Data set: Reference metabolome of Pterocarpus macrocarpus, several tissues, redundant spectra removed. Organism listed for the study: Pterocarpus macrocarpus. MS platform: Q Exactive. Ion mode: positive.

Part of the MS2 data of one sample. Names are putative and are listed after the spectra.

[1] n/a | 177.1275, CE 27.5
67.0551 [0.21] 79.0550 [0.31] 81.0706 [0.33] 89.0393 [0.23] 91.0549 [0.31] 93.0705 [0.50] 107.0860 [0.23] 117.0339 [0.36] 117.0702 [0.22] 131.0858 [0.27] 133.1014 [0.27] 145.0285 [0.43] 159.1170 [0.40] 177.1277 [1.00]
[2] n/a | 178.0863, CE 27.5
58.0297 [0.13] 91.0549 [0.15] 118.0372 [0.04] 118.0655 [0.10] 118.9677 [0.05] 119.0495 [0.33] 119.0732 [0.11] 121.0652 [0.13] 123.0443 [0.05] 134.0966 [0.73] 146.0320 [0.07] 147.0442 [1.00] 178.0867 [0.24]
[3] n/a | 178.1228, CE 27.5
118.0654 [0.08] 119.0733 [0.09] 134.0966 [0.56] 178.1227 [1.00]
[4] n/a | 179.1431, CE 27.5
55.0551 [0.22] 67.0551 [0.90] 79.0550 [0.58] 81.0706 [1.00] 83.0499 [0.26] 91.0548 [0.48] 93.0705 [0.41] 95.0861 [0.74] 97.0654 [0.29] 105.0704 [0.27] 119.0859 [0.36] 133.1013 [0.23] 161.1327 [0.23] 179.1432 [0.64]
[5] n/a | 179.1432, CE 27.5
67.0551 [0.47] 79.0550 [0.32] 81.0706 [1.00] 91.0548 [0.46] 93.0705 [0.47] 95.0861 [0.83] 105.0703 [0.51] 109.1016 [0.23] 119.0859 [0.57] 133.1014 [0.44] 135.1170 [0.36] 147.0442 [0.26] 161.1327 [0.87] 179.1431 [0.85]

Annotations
1 (177.1275): Ion formula C12H17O+; adduct and structure open.
Fragment ions: 67.0551 C5H7+ (C7H10O lost); 79.0550 C6H7+ (C6H10O lost); 81.0706 C6H9+ (C6H8O lost); 89.0393 C7H5+ (C5H12O lost); 91.0549 C7H7+ (C5H10O lost); 93.0705 C7H9+ (C5H8O lost); 107.0860 C8H11+ (C4H6O lost); 117.0702 C9H9+ (C3H8O lost); 131.0858 C10H11+ (C2H6O lost); 133.1014 C10H13+ (C2H4O lost); 159.1170 C12H15+ (H2O lost); 177.1277 precursor
2 (178.0863): Ion formula C10H12NO2+; adduct and structure open.
Fragment ions: 58.0297 C2H4NO+ (C8H8O lost); 91.0549 C7H7+ (C3H5NO2 lost); 118.0655 C8H8N+ (C2H4O2 lost); 119.0495 C8H7O+ (C2H5NO lost); 119.0732 C8H9N+•; 121.0652 C8H9O+ (C2H3NO lost); 123.0443 C7H7O2+ (C3H5N lost); 134.0966 C9H12N+ (CO2 lost); 147.0442 C9H7O2+ (CH5N lost); 178.0867 precursor
3 (178.1228): Ion C11H16NO+, likely [M+H]+ of C11H15NO; structure open.
Fragment ions: 118.0654 C8H8N+ (C3H8O lost); 119.0733 C8H9N+•; 134.0966 C9H12N+ (C2H4O lost); 178.1227 precursor
4 (179.1431): Ion formula C12H19O+; adduct and structure open.
Fragment ions: 55.0551 C4H7+ (C8H12O lost); 67.0551 C5H7+ (C7H12O lost); 79.0550 C6H7+ (C6H12O lost); 81.0706 C6H9+ (C6H10O lost); 83.0499 C5H7O+ (C7H12 lost); 91.0548 C7H7+ (C5H12O lost); 93.0705 C7H9+ (C5H10O lost); 95.0861 C7H11+ (C5H8O lost); 97.0654 C6H9O+ (C6H10 lost); 105.0704 C8H9+ (C4H10O lost); 119.0859 C9H11+ (C3H8O lost); 133.1013 C10H13+ (C2H6O lost); 161.1327 C12H17+ (H2O lost); 179.1432 precursor
5 (179.1432): Ion formula C12H19O+; adduct and structure open.
Chance of each structure for C12H18O [M+H]+: 2-(cyclohexen-1-yl)cyclohexan-1-one, O=C1CCCCC1C1=CCCCC1: 0.11; not listed: 0.89
Fragment ions: 67.0551 C5H7+ (C7H12O lost); 79.0550 C6H7+ (C6H12O lost); 81.0706 C6H9+ (C6H10O lost); 91.0548 C7H7+ (C5H12O lost); 93.0705 C7H9+ (C5H10O lost); 95.0861 C7H11+ (C5H8O lost); 105.0703 C8H9+ (C4H10O lost); 109.1016 C8H13+ (C4H6O lost); 119.0859 C9H11+ (C3H8O lost); 133.1014 C10H13+ (C2H6O lost); 135.1170 C10H15+ (C2H4O lost); 161.1327 C12H17+ (H2O lost); 179.1431 precursor
